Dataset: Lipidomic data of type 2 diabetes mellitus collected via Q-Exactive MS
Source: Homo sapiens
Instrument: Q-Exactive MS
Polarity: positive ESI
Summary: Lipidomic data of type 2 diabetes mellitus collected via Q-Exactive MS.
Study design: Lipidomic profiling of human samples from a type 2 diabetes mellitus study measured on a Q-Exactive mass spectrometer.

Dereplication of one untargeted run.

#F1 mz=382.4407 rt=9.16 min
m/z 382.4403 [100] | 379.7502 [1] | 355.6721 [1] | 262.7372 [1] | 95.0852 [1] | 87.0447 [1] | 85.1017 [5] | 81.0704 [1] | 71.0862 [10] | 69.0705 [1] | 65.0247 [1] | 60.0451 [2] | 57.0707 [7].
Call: Ion formula C26H56N+; adduct and structure open.
Annotated peaks: 57.0707 C4H9+; 69.0705 C5H9+; 71.0862 C5H11+; 85.1017 C6H13+; 382.4403 C26H56N+ precursor

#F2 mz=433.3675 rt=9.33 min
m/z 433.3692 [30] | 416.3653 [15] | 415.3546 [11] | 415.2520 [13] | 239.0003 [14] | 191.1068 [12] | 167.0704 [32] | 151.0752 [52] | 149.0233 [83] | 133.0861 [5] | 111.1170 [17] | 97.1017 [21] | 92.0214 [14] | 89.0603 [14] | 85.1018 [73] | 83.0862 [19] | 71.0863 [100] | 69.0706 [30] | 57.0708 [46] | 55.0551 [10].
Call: Ion formula C28H49O3+; adduct and structure open. Likely class: Prenol lipids.
Annotated peaks: 55.0551 C4H7+; 57.0708 C4H9+; 69.0706 C5H9+; 71.0863 C5H11+; 83.0862 C6H11+; 85.1018 C6H13+; 97.1017 C7H13+; 111.1170 C8H15+; 151.0752 C9H11O2+; 167.0704 C9H11O3+; 191.1068 C12H15O2+; 416.3653 C28H48O2+•; 433.3692 C28H49O3+ precursor
Candidates for C28H48O3 [M+H]+, with the chance of each: beta-Tocopheryl quinone, CC1=CC(=O)C(C)=C(CCC(C)(O)CCCC(C)CCCC(C)CCCC(C)C)C1=O, p=0.11; CC1=C(C)C2(O)OC(C)(CCCC(C)CCCC(C)CCCC(C)C)CCC2=CC1=O, p=0.11; gamma-tocopherylquinone, CC1=C(C)C(=O)C(CCC(C)(O)CCCC(C)CCCC(C)CCCC(C)C)=CC1=O, p=0.06; none of these, p=0.72

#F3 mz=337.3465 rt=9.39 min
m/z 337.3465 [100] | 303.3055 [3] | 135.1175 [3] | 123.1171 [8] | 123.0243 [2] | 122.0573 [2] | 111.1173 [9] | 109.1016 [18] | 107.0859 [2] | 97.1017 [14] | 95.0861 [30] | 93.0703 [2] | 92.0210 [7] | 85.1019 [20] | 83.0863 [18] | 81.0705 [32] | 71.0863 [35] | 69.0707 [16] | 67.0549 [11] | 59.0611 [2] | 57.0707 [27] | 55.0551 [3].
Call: Ion formula C23H45O+; adduct and structure open.
Annotated peaks: 55.0551 C4H7+; 57.0707 C4H9+; 67.0549 C5H7+; 69.0707 C5H9+; 71.0863 C5H11+; 81.0705 C6H9+; 83.0863 C6H11+; 85.1019 C6H13+; 93.0703 C7H9+; 95.0861 C7H11+; 97.1017 C7H13+; 107.0859 C8H11+; 109.1016 C8H13+; 111.1173 C8H15+; 123.1171 C9H15+; 135.1175 C10H15+; 303.3055 C22H39+ loss of CH6O; 337.3465 C23H45O+ precursor
Candidates for C23H46O2 [M+H-H2O]+, with the chance of each: 6-Hydroxy-4-tricosanone, CCCCCCCCCCCCCCCCCC(O)CC(=O)CCC, p=0.11; CCCCCCCCCCCCCCCCCCCC(=O)CCCO (in silico), p=0.04; none of these, p=0.85

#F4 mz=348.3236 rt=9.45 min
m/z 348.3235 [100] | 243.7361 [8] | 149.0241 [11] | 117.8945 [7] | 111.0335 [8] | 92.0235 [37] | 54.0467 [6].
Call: Ion formula C21H43NNaO+; adduct and structure open. Another ion of the same compound would help confirm this.

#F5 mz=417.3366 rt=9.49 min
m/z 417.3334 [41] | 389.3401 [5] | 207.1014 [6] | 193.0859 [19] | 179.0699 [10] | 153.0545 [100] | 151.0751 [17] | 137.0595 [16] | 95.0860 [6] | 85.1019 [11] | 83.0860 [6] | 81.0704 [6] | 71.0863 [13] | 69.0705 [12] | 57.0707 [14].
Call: Ion formula C27H45O3+; adduct and structure open.
Annotated peaks: 57.0707 C4H9+; 69.0705 C5H9+; 71.0863 C5H11+; 81.0704 C6H9+; 83.0860 C6H11+; 85.1019 C6H13+; 95.0860 C7H11+; 137.0595 C8H9O2+; 151.0751 C9H11O2+; 153.0545 C8H9O3+; 179.0699 C10H11O3+; 193.0859 C11H13O3+; 207.1014 C12H15O3+; 417.3334 C27H45O3+ precursor

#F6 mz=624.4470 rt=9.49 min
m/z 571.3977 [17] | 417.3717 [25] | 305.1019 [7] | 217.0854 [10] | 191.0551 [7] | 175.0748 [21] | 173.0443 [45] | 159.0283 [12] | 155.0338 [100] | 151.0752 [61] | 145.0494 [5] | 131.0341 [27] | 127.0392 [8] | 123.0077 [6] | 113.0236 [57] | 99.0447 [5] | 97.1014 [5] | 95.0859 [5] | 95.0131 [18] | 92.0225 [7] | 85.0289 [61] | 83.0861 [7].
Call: C35H62NO8+; most likely C35H58O8 as [M+NH4]+. No structure assigned. Likely class: Prenol lipids.
Annotated peaks: 83.0861 C6H11+; 85.0289 C4H5O2+; 95.0131 C5H3O2+; 95.0859 C7H11+; 97.1014 C7H13+; 99.0447 C5H7O2+; 113.0236 C5H5O3+; 127.0392 C6H7O3+; 131.0341 C5H7O4+; 145.0494 C6H9O4+; 151.0752 C9H11O2+; 155.0338 C7H7O4+; 173.0443 C7H9O5+; 191.0551 C7H11O6+

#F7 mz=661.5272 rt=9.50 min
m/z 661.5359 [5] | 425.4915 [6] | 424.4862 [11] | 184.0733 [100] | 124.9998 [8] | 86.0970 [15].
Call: Level 3: SM 31:1;O2 | C36H73N2O6P | [M+H]+.
Annotated peaks: 86.0970 C5H12N+; 124.9998 C2H6O4P+; 184.0733 C5H15NO4P+; 661.5359 C36H74N2O6P+ precursor

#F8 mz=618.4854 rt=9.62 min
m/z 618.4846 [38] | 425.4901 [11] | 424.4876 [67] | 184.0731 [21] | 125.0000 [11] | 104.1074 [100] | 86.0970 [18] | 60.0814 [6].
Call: Ion formula C34H69NO6P+; adduct and structure open. Likely class: Glycerophospholipids.
Annotated peaks: 60.0814 C3H10N+; 86.0970 C5H12N+; 104.1074 C5H14NO+; 125.0000 C2H6O4P+; 184.0731 C5H15NO4P+; 618.4846 C34H69NO6P+ precursor

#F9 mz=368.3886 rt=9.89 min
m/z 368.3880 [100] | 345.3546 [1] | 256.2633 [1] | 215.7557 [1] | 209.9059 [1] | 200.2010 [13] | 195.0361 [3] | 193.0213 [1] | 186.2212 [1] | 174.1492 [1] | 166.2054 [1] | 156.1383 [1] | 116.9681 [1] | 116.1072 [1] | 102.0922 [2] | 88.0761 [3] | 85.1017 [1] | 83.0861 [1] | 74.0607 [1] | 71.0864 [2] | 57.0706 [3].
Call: C24H50NO+; most likely C24H49NO as [M+H]+. No structure assigned. Likely class: Fatty Acyls.
Annotated peaks: 57.0706 C4H9+; 71.0864 C5H11+; 74.0607 C3H8NO+; 83.0861 C6H11+; 85.1017 C6H13+; 88.0761 C4H10NO+; 102.0922 C5H12NO+; 116.1072 C6H14NO+; 156.1383 C9H18NO+; 200.2010 C12H26NO+ loss of C12H24; 256.2633 C16H34NO+ loss of C8H16; 368.3880 C24H50NO+ precursor
Candidates for C24H49NO [M+H]+, with the chance of each: N-dodecyldodecanamide, CCCCCCCCCCCCNC(=O)CCCCCCCCCCC, p=0.30; N-octylhexadecanamide, CCCCCCCCCCCCCCCC(=O)NCCCCCCCC, p=0.14; none of these, p=0.56

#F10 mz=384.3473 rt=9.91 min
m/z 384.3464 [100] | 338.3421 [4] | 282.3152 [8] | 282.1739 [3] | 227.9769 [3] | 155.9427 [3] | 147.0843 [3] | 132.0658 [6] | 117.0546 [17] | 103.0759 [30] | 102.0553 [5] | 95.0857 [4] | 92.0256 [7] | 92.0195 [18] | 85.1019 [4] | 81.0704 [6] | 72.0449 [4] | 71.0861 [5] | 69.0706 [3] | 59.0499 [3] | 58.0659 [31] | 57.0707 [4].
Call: Ion formula C23H46NO3+; adduct and structure open.
Annotated peaks: 57.0707 C4H9+; 58.0659 C3H8N+; 59.0499 C3H7O+; 69.0706 C5H9+; 71.0861 C5H11+; 72.0449 C3H6NO+; 81.0704 C6H9+; 85.1019 C6H13+; 92.0256 C6H4O+•; 95.0857 C7H11+; 102.0553 C4H8NO2+; 103.0759 C5H11O2+; 117.0546 C5H9O3+; 132.0658 C5H10NO3+; 338.3421 C22H44NO+ loss of CH2O2; 384.3464 C23H46NO3+ precursor

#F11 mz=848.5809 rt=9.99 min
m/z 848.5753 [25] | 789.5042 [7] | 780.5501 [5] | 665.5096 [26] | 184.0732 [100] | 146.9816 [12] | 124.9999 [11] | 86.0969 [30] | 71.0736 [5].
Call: C48H83NO9P+; most likely C48H82NO9P as [M+H]+. No structure assigned.
Annotated peaks: 86.0969 C5H12N+; 124.9999 C2H6O4P+; 184.0732 C5H15NO4P+; 665.5096 C43H70O3P+ loss of C5H13NO6; 848.5753 C48H83NO9P+ precursor

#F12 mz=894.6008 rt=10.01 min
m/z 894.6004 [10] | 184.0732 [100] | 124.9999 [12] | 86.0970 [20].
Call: The ion is best explained as C53H85NO8P+.
Annotated peaks: 86.0970 C5H12N+; 124.9999 C2H6O4P+; 184.0732 C5H15NO4P+; 894.6004 C53H85NO8P+ precursor

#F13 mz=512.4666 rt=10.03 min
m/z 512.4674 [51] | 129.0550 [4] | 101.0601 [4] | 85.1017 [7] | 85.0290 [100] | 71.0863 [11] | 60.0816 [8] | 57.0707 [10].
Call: Lipid: CAR 24:0 (C31H61NO4, [M+H]+). The spectrum gives chain length, not branching or attachment site.
Annotated peaks: 57.0707 C4H9+; 60.0816 C3H10N+; 71.0863 C5H11+; 85.0290 C4H5O2+; 85.1017 C6H13+; 101.0601 C5H9O2+; 129.0550 C6H9O3+; 512.4674 C31H62NO4+ precursor

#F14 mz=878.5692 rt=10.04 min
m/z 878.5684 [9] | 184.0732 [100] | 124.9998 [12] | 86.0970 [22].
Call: Lipid: PC 44:12 (C52H80NO8P, [M+H]+). Sum composition; the individual chains are not resolved.
Annotated peaks: 86.0970 C5H12N+; 124.9998 C2H6O4P+; 184.0732 C5H15NO4P+; 878.5684 C52H81NO8P+ precursor

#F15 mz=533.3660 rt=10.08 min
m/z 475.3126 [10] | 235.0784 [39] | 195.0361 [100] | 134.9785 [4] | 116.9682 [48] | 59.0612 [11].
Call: No confident match or formula.

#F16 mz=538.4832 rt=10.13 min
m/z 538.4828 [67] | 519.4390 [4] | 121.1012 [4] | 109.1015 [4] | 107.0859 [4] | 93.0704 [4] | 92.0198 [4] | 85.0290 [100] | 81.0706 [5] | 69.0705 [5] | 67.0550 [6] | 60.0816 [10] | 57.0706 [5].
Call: Ion formula C33H64NO4+; adduct and structure open.
Annotated peaks: 57.0706 C4H9+; 60.0816 C3H10N+; 67.0550 C5H7+; 69.0705 C5H9+; 81.0706 C6H9+; 85.0290 C4H5O2+; 93.0704 C7H9+; 107.0859 C8H11+; 109.1015 C8H13+; 121.1012 C9H13+; 538.4828 C33H64NO4+ precursor

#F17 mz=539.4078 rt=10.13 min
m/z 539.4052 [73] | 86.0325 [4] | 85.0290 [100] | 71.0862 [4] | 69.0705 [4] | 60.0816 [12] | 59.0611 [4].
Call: Not annotated.

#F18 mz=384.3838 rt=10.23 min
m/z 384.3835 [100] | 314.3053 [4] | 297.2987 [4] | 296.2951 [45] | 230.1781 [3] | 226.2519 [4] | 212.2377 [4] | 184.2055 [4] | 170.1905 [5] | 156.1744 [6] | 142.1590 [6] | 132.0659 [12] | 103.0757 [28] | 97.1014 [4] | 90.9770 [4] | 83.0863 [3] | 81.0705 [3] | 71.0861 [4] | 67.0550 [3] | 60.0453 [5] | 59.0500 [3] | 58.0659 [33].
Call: Ion formula C24H50NO2+; adduct and structure open.
Annotated peaks: 58.0659 C3H8N+; 59.0500 C3H7O+; 60.0453 C2H6NO+; 67.0550 C5H7+; 71.0861 C5H11+; 81.0705 C6H9+; 83.0863 C6H11+; 97.1014 C7H13+; 103.0757 C5H11O2+; 142.1590 C9H20N+; 156.1744 C10H22N+; 170.1905 C11H24N+; 212.2377 C14H30N+ loss of C10H20O2; 296.2951 C19H38NO+ loss of C5H12O; 314.3053 C19H40NO2+ loss of C5H10; 384.3835 C24H50NO2+ precursor

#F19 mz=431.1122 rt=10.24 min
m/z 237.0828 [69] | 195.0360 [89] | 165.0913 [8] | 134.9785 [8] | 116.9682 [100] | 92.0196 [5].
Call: Unknown.

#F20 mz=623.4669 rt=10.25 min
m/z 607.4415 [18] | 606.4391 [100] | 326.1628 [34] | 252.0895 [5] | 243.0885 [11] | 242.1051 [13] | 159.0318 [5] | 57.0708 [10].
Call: No confident match or formula.
